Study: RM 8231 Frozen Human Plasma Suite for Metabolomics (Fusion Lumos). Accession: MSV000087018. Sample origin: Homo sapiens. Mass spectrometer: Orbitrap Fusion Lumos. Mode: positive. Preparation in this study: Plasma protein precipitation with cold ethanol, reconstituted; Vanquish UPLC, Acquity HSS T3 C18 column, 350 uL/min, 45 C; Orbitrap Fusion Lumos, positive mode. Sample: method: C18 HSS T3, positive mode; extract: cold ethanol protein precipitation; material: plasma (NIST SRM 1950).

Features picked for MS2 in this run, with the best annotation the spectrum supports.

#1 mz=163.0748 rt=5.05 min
149.0443 | 13; 135.0434 | 16 "C8H7O2+ (loss of C2H4)"; 133.0278 | 13 "C8H5O2+ (loss of C2H6)"; 131.0485 | 9 "C9H7O+ (loss of CH4O)"; 105.0692 | 3; 105.0441 | 11; 105.0328 | 5 "C7H5O+ (loss of C3H6O)"; 103.0536 | 100 "C8H7+ (loss of C2H4O2)"; 95.0485 | 29 "C6H7O+ (loss of C4H4O)"; 93.0692 | 4; 92.0251 | 6; 84.9591 | 23; 83.0121 | 4 "C4H3O2+ (loss of C6H8)"; 79.0536 | 9 "C6H7+ (loss of C4H4O2)"; 77.0380 | 11 "C6H5+ (loss of C4H6O2)"; 73.0463 | 5; 69.0329 | 3; 56.9644 | 6
Result: The ion is C10H11O2+. (p = 1.00)

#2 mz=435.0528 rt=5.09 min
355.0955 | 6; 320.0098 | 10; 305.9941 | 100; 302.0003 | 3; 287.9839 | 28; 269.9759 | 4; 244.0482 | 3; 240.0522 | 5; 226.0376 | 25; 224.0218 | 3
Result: No annotation.

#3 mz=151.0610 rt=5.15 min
151.0609 | 100 "C6H7N4O+ (precursor)"; 128.0449 | 3; 124.0500 | 2; 119.0184 | 2; 112.0499 | 1; 110.0343 | 45 "C4H4N3O+ (loss of C2H3N)"; 105.0027 | 4; 104.9628 | 3; 94.0394 | 14 "C4H4N3+ (loss of C2H3NO)"; 90.9472 | 1; 86.9921 | 3; 82.0394 | 8 "C3H4N3+ (loss of C3H3NO)"; 72.9366 | 1; 68.9817 | 2; 67.0538 | 1; 67.0286 | 1; 56.9418 | 3; 55.0287 | 5 "C2H3N2+ (loss of C4H4N2O)"
Result: The ion is C6H7N4O+. Likely class: Imidazopyrimidines. (p = 1.00)

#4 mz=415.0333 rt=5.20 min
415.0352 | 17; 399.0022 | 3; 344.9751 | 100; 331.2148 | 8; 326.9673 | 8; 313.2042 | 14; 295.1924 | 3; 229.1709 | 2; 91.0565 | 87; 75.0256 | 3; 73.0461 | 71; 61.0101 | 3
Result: Unassigned.

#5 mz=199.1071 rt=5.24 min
199.1075 | 28 "C9H15N2O3+ (precursor)"; 181.0966 | 35 "C9H13N2O2+ (loss of H2O)"; 163.0860 | 96 "C9H11N2O+ (loss of 2 H2O)"; 151.0861 | 9 "C8H11N2O+ (loss of CH4O2)"; 145.0753 | 14 "C9H9N2+ (loss of 3 H2O)"; 137.0703 | 21 "C7H9N2O+ (loss of C2H6O2)"; 135.0910 | 93 "C8H11N2+ (loss of CH2O2 + H2O)"; 134.0829 | 5; 133.0753 | 30 "C8H9N2+ (loss of CH6O3)"; 125.0703 | 20 "C6H9N2O+ (loss of C3H6O2)"; 121.0754 | 100 "C7H9N2+ (loss of C2H6O3)"; 109.0753 | 22 "C6H9N2+ (loss of C3H6O3)"; 108.0676 | 12 "C6H8N2+•"; 74.0959 | 8 "C4H12N+ (loss of C5H3NO3)"; 66.0333 | 14 "C4H4N+ (loss of C5H11NO3)"; 61.0280 | 19 "C2H5O2+ (loss of C7H10N2O)"; 56.9644 | 4; 55.0174 | 7 "C3H3O+ (loss of C6H12N2O2)"
Result: Likely formula C9H14N2O3 ([M+H]+, ion C9H15N2O3+). (p = 0.99).
Candidates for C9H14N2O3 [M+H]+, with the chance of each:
4-(6-methylpyrazin-2-yl)butane-1,2,3-triol, Cc1cncc(CC(O)C(O)CO)n1, p=16%
2-Methyl-3-(2',3',4'-trihydroxybutyl)pyrazine, Cc1nccnc1CC(O)C(O)CO, p=13%
something else, p=71%

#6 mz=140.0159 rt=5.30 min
140.0157 | 44 "C6H6NOS+ (precursor)"; 122.0592 | 4; 112.0208 | 24 "C5H6NS+ (loss of CO)"; 108.0437 | 3; 96.0437 | 100 "C5H6NO+ (loss of CS)"; 94.0644 | 15; 85.0100 | 7 "C4H5S+ (loss of C2HNO)"; 82.0281 | 4; 80.0489 | 4 "C5H6N+ (loss of COS)"; 78.0331 | 2; 68.0490 | 13 "C4H6N+ (loss of C2OS)"; 53.0382 | 2
Result: The ion is C6H6NOS+. (p = 1.00)

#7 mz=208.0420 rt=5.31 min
208.0424 | 19 "C10H10NO2S+ (precursor)"; 167.0158 | 6 "C8H7O2S+ (loss of C2H3N)"; 166.0316 | 100 "C8H8NOS+ (loss of C2H2O)"; 149.0050 | 38 "C8H5OS+ (loss of C2H5NO)"; 148.0213 | 2; 138.0364 | 3; 133.0519 | 4; 121.0101 | 8 "C7H5S+ (loss of C3H5NO2)"; 83.9751 | 4; 56.9644 | 5
Result: Likely formula C10H9NO2S ([M+H]+, ion C10H10NO2S+). (p = 0.99).
Candidates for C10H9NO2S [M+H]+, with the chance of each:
N-(3-hydroxy-1-benzothiophen-5-yl)acetamide, CC(=O)Nc1ccc2scc(O)c2c1, p=14%
something else, p=86%

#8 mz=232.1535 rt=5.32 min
176.9371 | 2; 174.0833 | 6; 173.0798 | 2; 158.9267 | 3; 98.9748 | 2; 95.0850 | 2; 93.0691 | 4; 86.0311 | 55; 85.0277 | 100 "C4H5O2+ (loss of C7H17NO2)"; 84.9590 | 7; 81.0692 | 2; 79.0538 | 3; 71.0487 | 2; 67.0539 | 2; 61.0838 | 3; 60.0803 | 10 "C3H10N+ (loss of C8H12O4)"; 57.0695 | 3; 56.9645 | 3
Result: [M+H]+ of CAR 4:0, C11H21NO4 (rule-based lipid annotation).

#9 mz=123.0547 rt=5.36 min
111.0225 | 5; 110.0467 | 10; 107.0597 | 10; 97.0389 | 2; 97.0070 | 3; 96.0675 | 4; 83.0598 | 4; 82.0519 | 100; 81.0441 | 27 "C4H5N2+ (loss of C2H2O)"; 56.9644 | 4; 54.0335 | 7 "C3H4N+ (loss of C3H3NO)"
Result: The ion is C6H7N2O+. (p = 0.97)

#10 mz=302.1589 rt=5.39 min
302.1585 | 33 "C14H24NO6+ (precursor)"; 243.0860 | 8; 225.0751 | 6 "C11H13O5+ (loss of C3H11NO)"; 197.0797 | 18 "C10H13O4+ (loss of C4H11NO2)"; 172.1988 | 5; 144.9734 | 4; 136.8602 | 4; 125.9270 | 4; 113.0589 | 38 "C6H9O2+ (loss of C8H15NO4)"; 85.0277 | 100 "C4H5O2+"; 71.0485 | 25 "C4H7O+"; 60.0803 | 17 "C3H10N+"
Result: acylcarnitine; CAR 7:2;O2; C14H23NO6; [M+H]+. Only the carbons, unsaturation and extra oxygens of the chain are known.

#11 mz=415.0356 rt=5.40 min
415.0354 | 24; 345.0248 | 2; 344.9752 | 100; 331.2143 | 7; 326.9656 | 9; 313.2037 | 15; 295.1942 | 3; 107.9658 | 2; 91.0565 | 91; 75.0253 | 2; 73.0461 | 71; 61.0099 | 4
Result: No confident match or formula.

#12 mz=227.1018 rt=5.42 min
227.1021 | 5 "C10H15N2O4+ (precursor)"; 209.0913 | 2 "C10H13N2O3+ (loss of H2O)"; 181.0964 | 7 "C9H13N2O2+ (loss of CH2O2)"; 116.0698 | 81 "C5H10NO2+ (loss of C5H5NO2)"; 84.0437 | 100 "C4H6NO+ (loss of C6H9NO3)"; 70.0646 | 68 "C4H8N+ pyrrolinium (proline/pyrrolidine immonium)"; 56.0491 | 3 "C3H6N+ (loss of C7H9NO4)"; 55.0538 | 2
Result: [M+H]+ of PyroGlu-Pro (C10H14N2O4); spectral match. O=C1CCC(C(=O)N2CCCC2C(=O)O)N1. Class: Carboxylic acids and derivatives.

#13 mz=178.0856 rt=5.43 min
178.0853 | 18 "C10H12NO2+ (precursor)"; 163.0979 | 5; 150.0906 | 7 "C9H12NO+ (loss of CO)"; 150.0537 | 5 "C8H8NO2+ (loss of C2H4)"; 132.0800 | 100 "C9H10N+ (loss of CH2O2)"; 130.0643 | 26 "C9H8N+ (loss of CH4O2)"; 120.0803 | 5 "C8H10N+ (loss of C2H2O2)"; 118.0646 | 6 "C8H8N+ (loss of C2H4O2)"; 117.0566 | 11 "C8H7N+•"; 115.0536 | 7 "C9H7+ (loss of CH5NO2)"; 114.0912 | 4; 105.0693 | 15 "C8H9+ (loss of C2H3NO2)"; 91.0537 | 7 "C7H7+ (loss of C3H5NO2)"; 84.9591 | 5; 81.0523 | 5; 80.0490 | 6 "C5H6N+ (loss of C5H6O2)"; 79.0537 | 5 "C6H7+ (loss of C4H5NO2)"; 56.9644 | 10
Result: The ion is C10H12NO2+. (p = 1.00)

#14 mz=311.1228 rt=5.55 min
294.0971 | 5; 248.0912 | 8; 202.0858 | 15 "C12H12NO2+ (loss of C2H7NO4)"; 182.0807 | 34 "C9H12NO3+ (loss of C5H7NO3)"; 165.0540 | 85 "C9H9O3+ (loss of C5H10N2O3)"; 147.0434 | 21 "C9H7O2+ (loss of C5H12N2O4)"; 136.0750 | 100 "C8H10NO+ tyrosine immonium"; 130.0493 | 14 "C5H8NO3+ (loss of C9H11NO3)"; 123.0433 | 38 "C7H7O2+ (loss of C7H12N2O4)"; 119.0485 | 21 "C8H7O+ (loss of C6H12N2O5)"; 95.0849 | 3; 91.0534 | 3 "C7H7+ benzyl/tropylium"; 84.0438 | 52 "C4H6NO+"; 81.0690 | 2; 69.0693 | 2; 57.0695 | 4; 55.0538 | 2
Result: [M+H]+, C14H18N2O6, NC(CCC(=O)NC(Cc1ccc(O)cc1)C(=O)O)C(=O)O, Glutamyltyrosine [level 2]

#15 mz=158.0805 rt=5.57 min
158.0804 | 80 "C7H12NO3+ (precursor)"; 143.0723 | 15; 130.0643 | 25; 129.9847 | 13; 112.1114 | 19; 112.0749 | 48 "C6H10NO+ (loss of CH2O2)"; 102.0540 | 15 "C4H8NO2+ (loss of C3H4O)"; 98.0593 | 45 "C5H8NO+ (loss of C2H4O2)"; 96.0437 | 44 "C5H6NO+ (loss of C2H6O2)"; 86.0594 | 11 "C4H8NO+ (loss of C3H4O2)"; 84.9590 | 16; 84.0802 | 19 "C5H10N+ (loss of C2H2O3)"; 84.0438 | 38 "C4H6NO+ (loss of C3H6O2)"; 81.0329 | 18 "C5H5O+ (loss of C2H7NO2)"; 70.0646 | 100 "C4H8N+ (loss of C3H4O3)"; 68.0489 | 16 "C4H6N+ (loss of C3H6O3)"; 58.0647 | 13 "C3H8N+ (loss of C4H4O3)"; 56.0491 | 28 "C3H6N+ (loss of C4H6O3)"
Result: Likely formula C7H11NO3 ([M+H]+, ion C7H12NO3+). (p = 0.76)

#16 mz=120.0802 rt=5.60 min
120.0799 | 75 "C8H10N+ (precursor)"; 118.0643 | 2; 106.0034 | 7; 105.0439 | 11; 103.0534 | 100 "C8H7+ (loss of NH3)"; 102.0456 | 2; 95.0484 | 30; 93.0691 | 13 "C7H9+ (loss of HCN)"; 91.0535 | 18 "C7H7+ (loss of CH3N)"; 87.9928 | 3; 77.0379 | 5 "C6H5+ (loss of C2H5N)"; 72.9365 | 3; 65.0380 | 3; 55.9340 | 10
Result: The ion is C8H10N+. (p = 1.00)

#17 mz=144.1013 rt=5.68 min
144.1010 | 11 "C7H14NO2+ (precursor)"; 129.9949 | 4; 126.0905 | 100 "C7H12NO+ (loss of H2O)"; 126.0542 | 5; 116.1061 | 3; 115.0534 | 8; 98.0956 | 47 "C6H12N+ (loss of CH2O2)"; 98.0593 | 50; 96.0436 | 4; 88.0386 | 14; 84.0437 | 8; 70.0646 | 32 "C4H8N+ (loss of C3H6O2)"; 69.0693 | 16 "C5H9+ (loss of C2H5NO2)"; 69.0329 | 71 "C4H5O+ (loss of C3H9NO)"; 68.0490 | 4; 58.0647 | 19 "C3H8N+ (loss of C4H6O2)"; 56.0491 | 16 "C3H6N+ (loss of C4H8O2)"; 55.0538 | 9 "C4H7+ (loss of C3H7NO2)"
Result: Level 3: related to the [M+H]+ ion of 1-(2-Hydroxyethyl)pyrrolidin-2-one, O=C1CCCN1CCO, with +CH2 (+14.0157 Da). Formula C7H13NO2, [M+H]+. The link is tentative.

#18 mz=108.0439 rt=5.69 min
108.0436 | 46 "C6H6NO+ (precursor)"; 96.0513 | 2; 96.0437 | 4; 93.0566 | 7; 92.0571 | 3; 91.0538 | 2; 81.0441 | 5; 81.0329 | 3; 80.0488 | 100 "C5H6N+ (loss of CO)"; 68.0127 | 2; 65.0382 | 2; 62.9991 | 9; 57.9344 | 11; 55.0175 | 2; 53.0382 | 37 "C4H5+ (loss of C2HNO)"
Result: The ion is C6H6NO+. Possibly formed in the source. (p = 0.99)

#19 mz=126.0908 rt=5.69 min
126.0905 | 62 "C7H12NO+ (precursor)"; 108.0436 | 22; 98.0957 | 14 "C6H12N+ (loss of CO)"; 98.0593 | 11 "C5H8NO+ (loss of C2H4)"; 84.0438 | 9 "C4H6NO+ (loss of C3H6)"; 83.0723 | 7; 82.0645 | 4; 81.0329 | 4 "C5H5O+ (loss of C2H7N)"; 80.0488 | 100 "C5H6N+ (loss of C2H6O)"; 70.0645 | 14 "C4H8N+ (loss of C3H4O)"; 69.0568 | 4; 69.0329 | 85 "C4H5O+ (loss of C3H7N)"; 68.0489 | 6 "C4H6N+ (loss of C3H6O)"; 58.0647 | 16 "C3H8N+ (loss of C4H4O)"; 56.0491 | 13 "C3H6N+ (loss of C4H6O)"; 55.0539 | 9 "C4H7+ (loss of C3H5NO)"; 55.0174 | 5 "C3H3O+ (loss of C4H9N)"; 53.0382 | 19 "C4H5+ (loss of C3H7NO)"
Result: The ion is C7H12NO+. (p = 0.99)

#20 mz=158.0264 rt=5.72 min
158.0265 | 100 "C6H8NO2S+ (precursor)"; 143.0721 | 6; 140.0161 | 7 "C6H6NOS+ (loss of H2O)"; 129.9851 | 4; 116.0700 | 5; 113.0287 | 70; 112.0751 | 14; 112.0209 | 26 "C5H6NS+ (loss of CH2O2)"; 98.0594 | 11 "C5H8NO+ (loss of COS)"; 84.9590 | 5; 84.0802 | 7; 84.0438 | 6 "C4H6NO+ (loss of C2H2OS)"; 81.0329 | 6 "C5H5O+ (loss of CH3NOS)"; 71.0487 | 4 "C4H7O+ (loss of C2HNOS)"; 70.0646 | 46 "C4H8N+ (loss of C2O2S)"; 68.0490 | 6 "C4H6N+ (loss of C2H2O2S)"; 58.0646 | 5 "C3H8N+ (loss of C3O2S)"; 56.0491 | 10 "C3H6N+ (loss of C3H2O2S)"
Result: Likely formula C6H7NO2S ([M+H]+, ion C6H8NO2S+). (p = 0.98).
Candidates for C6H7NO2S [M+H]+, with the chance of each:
Cc1ncsc1CC(=O)O, p=41%
something else, p=59%

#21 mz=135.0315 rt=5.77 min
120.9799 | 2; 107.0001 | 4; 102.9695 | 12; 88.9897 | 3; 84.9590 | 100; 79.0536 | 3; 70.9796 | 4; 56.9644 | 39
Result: Unknown.

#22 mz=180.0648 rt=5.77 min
180.0644 | 24 "C9H10NO3+ (precursor)"; 162.0904 | 3; 162.0541 | 8 "C9H8NO2+ (loss of H2O)"; 152.0695 | 9 "C8H10NO2+ (loss of CO)"; 138.0540 | 3; 134.0955 | 14; 134.0592 | 100 "C8H8NO+ (loss of CH2O2)"; 120.0804 | 3; 110.0594 | 4 "C6H8NO+ (loss of C3H2O2)"; 108.0436 | 13 "C6H6NO+ (loss of C3H4O2)"; 106.0643 | 10 "C7H8N+ (loss of C2H2O3)"; 106.0279 | 5 "C6H4NO+ (loss of C3H6O2)"; 105.0330 | 4 "C7H5O+ (loss of C2H5NO2)"; 95.0486 | 3 "C6H7O+ (loss of C3H3NO2)"; 94.0645 | 3 "C6H8N+ (loss of C3H2O3)"; 80.0488 | 8 "C5H6N+ (loss of C4H4O3)"; 79.0537 | 6 "C6H7+ (loss of C3H3NO3)"; 56.9644 | 3
Result: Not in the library, but it fragments like Loroquine (O=C1CCn2ccc(CO)c21) offset by +27.9949 = +CO. Likely C9H9NO3, observed as [M+H]+. Treat the relationship as a lead only.

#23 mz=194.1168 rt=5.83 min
194.1167 | 49 "C11H16NO2+ (precursor)"; 152.0704 | 5 "C8H10NO2+ (loss of C3H6)"; 148.1112 | 5 "C10H14N+ (loss of CH2O2)"; 148.0745 | 5 "C9H10NO+ (loss of C2H6O)"; 135.0432 | 28 "C8H7O2+ (loss of C3H9N)"; 134.0593 | 4; 120.0802 | 5 "C8H10N+ (loss of C3H6O2)"; 107.0485 | 7 "C7H7O+ (loss of C4H9NO)"; 94.0644 | 100 "C6H8N+ (loss of C5H8O2)"; 93.0567 | 2; 89.9596 | 3; 79.0535 | 3; 59.0487 | 7 "C3H7O+ (loss of C8H9NO)"; 58.0647 | 7 "C3H8N+ (loss of C8H8O2)"; 57.0331 | 4; 56.9644 | 5; 55.0539 | 6 "C4H7+ (loss of C7H9NO2)"; 53.9387 | 3
Result: The ion is C11H16NO2+. (p = 0.99)

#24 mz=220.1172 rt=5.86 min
210.0603 | 24; 202.1065 | 17 "C9H16NO4+ (loss of H2O)"; 184.0960 | 14 "C9H14NO3+ (loss of 2 H2O)"; 142.0854 | 8 "C7H12NO2+ (loss of C2H6O3)"; 134.0593 | 18; 124.0749 | 23 "C7H10NO+ (loss of C2H8O4)"; 116.0334 | 15 "C4H6NO3+ (loss of C5H12O2)"; 103.0747 | 8 "C5H11O2+ (loss of C4H7NO3)"; 98.0229 | 20 "C4H4NO2+ (loss of C5H14O3)"; 95.0484 | 10 "C6H7O+ (loss of C3H11NO4)"; 90.0543 | 100 "C3H8NO2+ (loss of C6H10O3)"; 85.0641 | 15 "C5H9O+ (loss of C4H9NO4)"; 72.0438 | 20 "C3H6NO+ (loss of C6H12O4)"; 70.0282 | 9 "C3H4NO+ (loss of C6H14O4)"; 69.0693 | 7 "C5H9+ (loss of C4H9NO5)"; 67.0538 | 7 "C5H7+ (loss of C4H11NO5)"; 59.0487 | 9 "C3H7O+ (loss of C6H11NO4)"; 57.0695 | 13 "C4H9+ (loss of C5H9NO5)"
Result: C9H17NO5, seen as [M+H]+. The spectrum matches pantothenic acid, CC(C)(CO)C(O)C(=O)NCCC(=O)O (MSI level 2).

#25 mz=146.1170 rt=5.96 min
128.0698 | 11; 118.0644 | 27; 100.1113 | 77 "C6H14N+ (loss of CH2O2)"; 100.0750 | 28 "C5H10NO+ (loss of C2H6O)"; 100.0467 | 12; 100.0210 | 8; 91.0536 | 19; 88.0209 | 11; 86.0593 | 8 "C4H8NO+ (loss of C3H8O)"; 83.0849 | 74 "C6H11+ (loss of CH5NO2)"; 83.0485 | 11 "C5H7O+ (loss of C2H9NO)"; 82.0645 | 22 "C5H8N+ (loss of C2H8O2)"; 81.0329 | 12; 70.0645 | 13 "C4H8N+ (loss of C3H8O2)"; 58.9946 | 9; 57.0694 | 10 "C4H9+ (loss of C3H7NO2)"; 56.0491 | 10 "C3H6N+ (loss of C4H10O2)"; 55.0539 | 100 "C4H7+ (loss of C3H9NO2)"
Result: The ion is C7H16NO2+. (p = 1.00)

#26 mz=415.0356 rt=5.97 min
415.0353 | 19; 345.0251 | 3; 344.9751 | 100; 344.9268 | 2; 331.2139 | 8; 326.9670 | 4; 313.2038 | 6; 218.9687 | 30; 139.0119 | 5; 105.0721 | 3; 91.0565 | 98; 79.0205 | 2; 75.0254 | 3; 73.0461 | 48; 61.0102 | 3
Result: Unassigned.

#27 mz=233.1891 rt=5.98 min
179.1056 | 50; 137.0957 | 6 "C9H13O+ (loss of C7H12)"; 133.1005 | 5 "C10H13+ (loss of C6H12O)"; 121.1006 | 6 "C9H13+ (loss of C7H12O)"; 119.0849 | 6 "C9H11+ (loss of C7H14O)"; 109.1004 | 7 "C8H13+ (loss of C8H12O)"; 107.0850 | 5 "C8H11+ (loss of C8H14O)"; 105.0693 | 6 "C8H9+ (loss of C8H16O)"; 98.9744 | 4; 95.0847 | 14 "C7H11+ (loss of C9H14O)"; 93.0691 | 7 "C7H9+ (loss of C9H16O)"; 91.0536 | 8 "C7H7+ (loss of C9H18O)"; 84.9591 | 27; 81.0693 | 17 "C6H9+ (loss of C10H16O)"; 67.0539 | 8 "C5H7+ (loss of C11H18O)"; 57.0695 | 100 "C4H9+ (loss of C12H16O)"; 56.9644 | 14; 55.0539 | 8 "C4H7+ (loss of C12H18O)"
Result: The ion is C16H25O+. (p = 0.99)

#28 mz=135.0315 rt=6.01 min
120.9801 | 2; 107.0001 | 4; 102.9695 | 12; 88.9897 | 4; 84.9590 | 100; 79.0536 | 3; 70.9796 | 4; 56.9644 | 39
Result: No confident match or formula.

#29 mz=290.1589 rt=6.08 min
255.0393 | 7; 246.9992 | 5; 232.0899 | 5; 186.0475 | 7; 185.0432 | 7; 181.0711 | 6; 130.0575 | 19; 129.0540 | 19 "C6H9O3+ (loss of C7H15NO3)"; 102.0260 | 10; 101.0226 | 40 "C4H5O3+ (loss of C9H19NO3)"; 93.0694 | 6 "C7H9+ (loss of C6H15NO6)"; 86.0311 | 41; 85.0277 | 100 "C4H5O2+"; 81.0695 | 6 "C6H9+"; 73.0282 | 5 "C3H5O2+"; 69.0699 | 7 "C5H9+"; 60.0804 | 13 "C3H10N+"; 56.9645 | 6
Result: Fragments are those of a acylcarnitine. Mass fits CAR 6:1;O2, C13H23NO6, as [M+H]+. Only the carbons, unsaturation and extra oxygens of the chain are known.
